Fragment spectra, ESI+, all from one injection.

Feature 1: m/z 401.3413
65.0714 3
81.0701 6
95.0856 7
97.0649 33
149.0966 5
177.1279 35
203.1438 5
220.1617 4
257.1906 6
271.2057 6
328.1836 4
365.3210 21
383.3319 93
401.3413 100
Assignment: C27H44O2, [M+H]+: 7-alpha-hydroxy-4-cholesten-3-one or an isomer (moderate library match). CC(C)CCCC(C)C1CCC2C3C(O)CC4=CC(=O)CCC4(C)C3CCC12C. (Lipids and lipid-like molecules / Steroids and steroid derivatives). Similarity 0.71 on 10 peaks.
Assigned peaks: 81.0701 = C6H9+; 95.0856 = C7H11+; 97.0649 = C6H9O+; 149.0966 = C10H13O+; 177.1279 = C12H17O+; 203.1438 = C14H19O+; 257.1906 = C18H25O+; 271.2057 = C19H27O+; 365.3210 = C27H41+; 383.3319 = C27H43O+; 401.3413 = C27H45O2+ precursor

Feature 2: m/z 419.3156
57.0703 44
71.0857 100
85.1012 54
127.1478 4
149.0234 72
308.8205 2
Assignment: Formula only (level 4): C26H42O4, [M+H]+.
Assigned peaks: 57.0703 = C4H9+; 71.0857 = C5H11+; 85.1012 = C6H13+; 149.0234 = C8H5O3+

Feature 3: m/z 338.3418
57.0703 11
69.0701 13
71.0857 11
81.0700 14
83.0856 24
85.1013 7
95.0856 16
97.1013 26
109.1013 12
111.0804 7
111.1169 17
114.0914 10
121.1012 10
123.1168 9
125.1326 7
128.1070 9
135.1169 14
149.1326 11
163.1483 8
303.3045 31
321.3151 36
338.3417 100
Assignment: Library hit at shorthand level: FA 22:1 amide | C22H43NO | [M+H]+. Belongs to fatty acid amide.
Assigned peaks: 57.0703 = C4H9+; 69.0701 = C5H9+; 71.0857 = C5H11+; 81.0700 = C6H9+; 83.0856 = C6H11+; 85.1013 = C6H13+; 95.0856 = C7H11+; 97.1013 = C7H13+; 109.1013 = C8H13+; 111.0804 = C7H11O+; 111.1169 = C8H15+; 114.0914 = C6H12NO+; 121.1012 = C9H13+; 123.1168 = C9H15+; 125.1326 = C9H17+; 128.1070 = C7H14NO+; 135.1169 = C10H15+; 149.1326 = C11H17+; 163.1483 = C12H19+; 303.3045 = C22H39+; 321.3151 = C22H41O+; 338.3417 = C22H44NO+ precursor

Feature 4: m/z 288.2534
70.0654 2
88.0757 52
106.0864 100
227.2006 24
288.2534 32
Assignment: Lauryl diethanolamide, C16H33NO3, [M+H]+, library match (level 2). SMILES CCCCCCCCCCCC(=O)N(CCO)CCO Chain isomers are possible. Class: Fatty Acyls. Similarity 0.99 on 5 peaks.
Assigned peaks: 70.0654 = C4H8N+; 88.0757 = C4H10NO+; 106.0864 = C4H12NO2+; 227.2006 = C14H27O2+; 288.2534 = C16H34NO3+ precursor

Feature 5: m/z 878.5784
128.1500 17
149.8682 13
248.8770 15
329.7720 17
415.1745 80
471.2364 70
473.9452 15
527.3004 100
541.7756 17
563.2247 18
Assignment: Unknown.

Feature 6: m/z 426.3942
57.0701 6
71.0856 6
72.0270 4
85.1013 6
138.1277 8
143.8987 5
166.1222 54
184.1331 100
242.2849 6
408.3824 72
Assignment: Likely formula C26H51NO3 ([M+H]+, ion C26H52NO3+). Likely class: Fatty Acyls. (p = 0.92).
Structure candidates for C26H51NO3 [M+H]+, most likely first: CCCCCCCCCCCCCCCCNC(=O)CCCCCCCCC(=O)O (in silico), p=0.20; not listed, p=0.80
Assigned peaks: 57.0701 = C4H9+; 71.0856 = C5H11+; 85.1013 = C6H13+; 138.1277 = C9H16N+; 166.1222 = C10H16NO+; 184.1331 = C10H18NO2+; 242.2849 = C16H36N+; 408.3824 = C26H50NO2+

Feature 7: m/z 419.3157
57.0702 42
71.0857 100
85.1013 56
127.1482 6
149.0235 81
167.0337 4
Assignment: The ion is best explained as C26H43O4+.
Assigned peaks: 57.0702 = C4H9+; 71.0857 = C5H11+; 85.1013 = C6H13+; 127.1482 = C9H19+; 149.0235 = C8H5O3+

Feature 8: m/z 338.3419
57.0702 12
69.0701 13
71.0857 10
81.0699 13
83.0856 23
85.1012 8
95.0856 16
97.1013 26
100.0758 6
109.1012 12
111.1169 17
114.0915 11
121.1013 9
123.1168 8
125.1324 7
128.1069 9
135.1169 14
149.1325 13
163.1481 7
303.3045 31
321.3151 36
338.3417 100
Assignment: The ion is C22H44NO+. Likely class: Fatty Acyls. Possibly formed in the source. (p = 1.00).
Assigned peaks: 57.0702 = C4H9+; 69.0701 = C5H9+; 71.0857 = C5H11+; 81.0699 = C6H9+; 83.0856 = C6H11+; 85.1012 = C6H13+; 95.0856 = C7H11+; 97.1013 = C7H13+; 100.0758 = C5H10NO+; 109.1012 = C8H13+; 111.1169 = C8H15+; 114.0915 = C6H12NO+; 121.1013 = C9H13+; 123.1168 = C9H15+; 125.1324 = C9H17+; 128.1069 = C7H14NO+; 135.1169 = C10H15+; 149.1325 = C11H17+; 163.1481 = C12H19+; 303.3045 = C22H39+; 321.3151 = C22H41O+; 338.3417 = C22H44NO+ precursor

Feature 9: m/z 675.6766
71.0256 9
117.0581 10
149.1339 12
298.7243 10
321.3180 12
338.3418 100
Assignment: The ion is C44H87N2O2+. (p = 0.97).
Assigned peaks: 338.3418 = C22H44NO+

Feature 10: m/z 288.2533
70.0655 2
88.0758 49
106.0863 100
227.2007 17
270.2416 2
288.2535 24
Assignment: Neutral formula C16H33NO3 ([M+H]+); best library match Lauryl diethanolamide, SMILES CCCCCCCCCCCC(=O)N(CCO)CCO. The spectrum does not place double bonds or branches. Belongs to Fatty Acyls. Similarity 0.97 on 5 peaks.
Assigned peaks: 70.0655 = C4H8N+; 88.0758 = C4H10NO+; 106.0863 = C4H12NO2+; 227.2007 = C14H27O2+; 288.2535 = C16H34NO3+ precursor

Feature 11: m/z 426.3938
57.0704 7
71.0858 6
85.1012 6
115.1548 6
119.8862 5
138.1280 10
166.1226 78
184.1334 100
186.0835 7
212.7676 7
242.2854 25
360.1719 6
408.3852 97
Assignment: Likely formula C26H51NO3 ([M+H]+, ion C26H52NO3+). Likely class: Fatty Acyls. (p = 0.92).
Structure candidates for C26H51NO3 [M+H]+, most likely first: CCCCCCCCCCCCCCCCNC(=O)CCCCCCCCC(=O)O (in silico), p=0.20; not listed, p=0.80
Assigned peaks: 57.0704 = C4H9+; 71.0858 = C5H11+; 85.1012 = C6H13+; 138.1280 = C9H16N+; 166.1226 = C10H16NO+; 184.1334 = C10H18NO2+; 408.3852 = C26H50NO2+

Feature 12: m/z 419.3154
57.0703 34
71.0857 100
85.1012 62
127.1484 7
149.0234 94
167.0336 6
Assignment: Formula only (level 4): ion C26H43O4+; adduct uncertain.
Assigned peaks: 57.0703 = C4H9+; 71.0857 = C5H11+; 85.1012 = C6H13+; 127.1484 = C9H19+; 149.0234 = C8H5O3+; 167.0336 = C8H7O4+

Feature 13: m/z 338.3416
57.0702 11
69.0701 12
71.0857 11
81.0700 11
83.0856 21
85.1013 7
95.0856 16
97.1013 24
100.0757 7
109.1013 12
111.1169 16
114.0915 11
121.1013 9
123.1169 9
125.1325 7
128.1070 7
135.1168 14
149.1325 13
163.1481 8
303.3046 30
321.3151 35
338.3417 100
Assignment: Lipid FA 22:1 amide (C22H43NO, [M+H]+), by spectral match. Belongs to fatty acid amide.
Assigned peaks: 57.0702 = C4H9+; 69.0701 = C5H9+; 71.0857 = C5H11+; 81.0700 = C6H9+; 83.0856 = C6H11+; 85.1013 = C6H13+; 95.0856 = C7H11+; 97.1013 = C7H13+; 100.0757 = C5H10NO+; 109.1013 = C8H13+; 111.1169 = C8H15+; 114.0915 = C6H12NO+; 121.1013 = C9H13+; 123.1169 = C9H15+; 125.1325 = C9H17+; 128.1070 = C7H14NO+; 135.1168 = C10H15+; 149.1325 = C11H17+; 163.1481 = C12H19+; 303.3046 = C22H39+; 321.3151 = C22H41O+; 338.3417 = C22H44NO+ precursor

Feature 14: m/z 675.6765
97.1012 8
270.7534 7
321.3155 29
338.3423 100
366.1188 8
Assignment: The ion is C44H87N2O2+. (p = 0.97).
Assigned peaks: 97.1012 = C7H13+; 321.3155 = C22H41O+; 338.3423 = C22H44NO+

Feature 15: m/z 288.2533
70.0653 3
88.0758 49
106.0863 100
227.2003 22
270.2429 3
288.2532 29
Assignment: C16H33NO3, seen as [M+H]+. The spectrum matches Lauryl diethanolamide, CCCCCCCCCCCC(=O)N(CCO)CCO (MSI level 2). Chain, branch and double-bond positions are not determined. Belongs to Fatty Acyls. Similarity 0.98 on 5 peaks.
Assigned peaks: 70.0653 = C4H8N+; 88.0758 = C4H10NO+; 106.0863 = C4H12NO2+; 227.2003 = C14H27O2+; 270.2429 = C16H32NO2+; 288.2532 = C16H34NO3+ precursor

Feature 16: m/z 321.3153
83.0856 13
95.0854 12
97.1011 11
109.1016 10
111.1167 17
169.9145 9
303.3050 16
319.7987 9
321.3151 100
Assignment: The ion is C22H41O+. Likely class: Fatty Acyls. (p = 1.00).
Assigned peaks: 83.0856 = C6H11+; 95.0854 = C7H11+; 97.1011 = C7H13+; 109.1016 = C8H13+; 111.1167 = C8H15+; 303.3050 = C22H39+; 321.3151 = C22H41O+ precursor

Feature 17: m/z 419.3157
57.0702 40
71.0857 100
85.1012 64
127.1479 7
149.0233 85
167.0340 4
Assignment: Precursor ion composition C26H43O4+; no structure assigned.
Assigned peaks: 57.0702 = C4H9+; 71.0857 = C5H11+; 85.1012 = C6H13+; 127.1479 = C9H19+; 149.0233 = C8H5O3+; 167.0340 = C8H7O4+

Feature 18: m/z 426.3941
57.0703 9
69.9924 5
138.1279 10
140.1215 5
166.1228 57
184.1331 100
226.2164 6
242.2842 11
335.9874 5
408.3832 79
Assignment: Likely formula C26H51NO3 ([M+H]+, ion C26H52NO3+). Likely class: Fatty Acyls. (p = 0.92).
Structure candidates for C26H51NO3 [M+H]+, most likely first: CCCCCCCCCCCCCCCCNC(=O)CCCCCCCCC(=O)O (in silico), p=0.20; not listed, p=0.80
Assigned peaks: 57.0703 = C4H9+; 69.9924 = C2NO2+; 138.1279 = C9H16N+; 166.1228 = C10H16NO+; 184.1331 = C10H18NO2+; 226.2164 = C14H28NO+; 242.2842 = C16H36N+; 408.3832 = C26H50NO2+

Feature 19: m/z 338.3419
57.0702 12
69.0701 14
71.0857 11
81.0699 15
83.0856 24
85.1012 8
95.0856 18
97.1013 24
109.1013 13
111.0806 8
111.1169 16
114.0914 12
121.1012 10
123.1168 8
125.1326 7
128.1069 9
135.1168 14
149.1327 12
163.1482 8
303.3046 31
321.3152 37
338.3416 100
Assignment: C22H43NO, seen as [M+H]+: FA 22:1 amide. Belongs to fatty acid amide.
Assigned peaks: 57.0702 = C4H9+; 69.0701 = C5H9+; 71.0857 = C5H11+; 81.0699 = C6H9+; 83.0856 = C6H11+; 85.1012 = C6H13+; 95.0856 = C7H11+; 97.1013 = C7H13+; 109.1013 = C8H13+; 111.0806 = C7H11O+; 111.1169 = C8H15+; 114.0914 = C6H12NO+; 121.1012 = C9H13+; 123.1168 = C9H15+; 125.1326 = C9H17+; 128.1069 = C7H14NO+; 135.1168 = C10H15+; 149.1327 = C11H17+; 163.1482 = C12H19+; 303.3046 = C22H39+; 321.3152 = C22H41O+; 338.3416 = C22H44NO+ precursor

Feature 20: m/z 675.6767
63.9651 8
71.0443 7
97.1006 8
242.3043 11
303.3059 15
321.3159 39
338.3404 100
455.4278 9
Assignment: The ion is C44H87N2O2+. (p = 0.98).
Assigned peaks: 97.1006 = C7H13+; 303.3059 = C22H39+; 321.3159 = C22H41O+; 338.3404 = C22H44NO+

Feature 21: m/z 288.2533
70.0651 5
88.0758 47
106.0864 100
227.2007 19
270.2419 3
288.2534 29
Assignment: [M+H]+, C16H33NO3, CCCCCCCCCCCC(=O)N(CCO)CCO, Lauryl diethanolamide [level 2] Chain isomers are possible. Compound class: Lipids and lipid-like molecules > Fatty Acyls. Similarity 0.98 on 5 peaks.
Assigned peaks: 70.0651 = C4H8N+; 88.0758 = C4H10NO+; 106.0864 = C4H12NO2+; 227.2007 = C14H27O2+; 270.2419 = C16H32NO2+; 288.2534 = C16H34NO3+ precursor

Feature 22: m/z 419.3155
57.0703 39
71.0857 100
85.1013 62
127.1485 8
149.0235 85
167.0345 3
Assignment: Ion C26H43O4+; neutral C26H42O4, RDBE 6; structure open.
Assigned peaks: 57.0703 = C4H9+; 71.0857 = C5H11+; 85.1013 = C6H13+; 127.1485 = C9H19+; 149.0235 = C8H5O3+

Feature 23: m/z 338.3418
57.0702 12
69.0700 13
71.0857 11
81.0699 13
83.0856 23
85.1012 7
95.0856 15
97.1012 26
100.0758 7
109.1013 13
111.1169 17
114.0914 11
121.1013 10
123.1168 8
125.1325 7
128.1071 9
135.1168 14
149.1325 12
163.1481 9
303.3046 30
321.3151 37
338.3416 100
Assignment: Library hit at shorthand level: FA 22:1 amide | C22H43NO | [M+H]+. Class: fatty acid amide.
Assigned peaks: 57.0702 = C4H9+; 69.0700 = C5H9+; 71.0857 = C5H11+; 81.0699 = C6H9+; 83.0856 = C6H11+; 85.1012 = C6H13+; 95.0856 = C7H11+; 97.1012 = C7H13+; 100.0758 = C5H10NO+; 109.1013 = C8H13+; 111.1169 = C8H15+; 114.0914 = C6H12NO+; 121.1013 = C9H13+; 123.1168 = C9H15+; 125.1325 = C9H17+; 128.1071 = C7H14NO+; 135.1168 = C10H15+; 149.1325 = C11H17+; 163.1481 = C12H19+; 303.3046 = C22H39+; 321.3151 = C22H41O+; 338.3416 = C22H44NO+ precursor

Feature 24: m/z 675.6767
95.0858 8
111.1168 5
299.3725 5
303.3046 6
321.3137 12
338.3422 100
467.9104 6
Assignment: The ion is C44H87N2O2+. (p = 0.98).
Assigned peaks: 95.0858 = C7H11+; 111.1168 = C8H15+; 303.3046 = C22H39+; 338.3422 = C22H44NO+

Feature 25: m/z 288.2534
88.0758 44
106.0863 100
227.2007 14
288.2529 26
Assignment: [M+H]+ of C16H33NO3: Lauryl diethanolamide, CCCCCCCCCCCC(=O)N(CCO)CCO, or an isomer much like it. Likely class: Fatty Acyls. (p = 0.99).
Structure candidates for C16H33NO3 [M+H]+, most likely first: Lauryl diethanolamide, CCCCCCCCCCCC(=O)N(CCO)CCO, p=0.16; not listed, p=0.84
Assigned peaks: 88.0758 = C4H10NO+; 106.0863 = C4H12NO2+; 227.2007 = C14H27O2+; 288.2529 = C16H34NO3+ precursor

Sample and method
Species: Homo sapiens
Acquired on: Thermo Q Exactive Orbitrap
Extract: butanol-methanol 1:1
Strain: 22Rv1
Genotype: THEM6 knockout 2 (CRISPR)
Material: prostate cancer cells
Sample: chromatography: Reversed phase; Acquity CSH C18 (100 x 2.1mm, 1.7um); condition: 22rv1_T6_KO2
Dataset: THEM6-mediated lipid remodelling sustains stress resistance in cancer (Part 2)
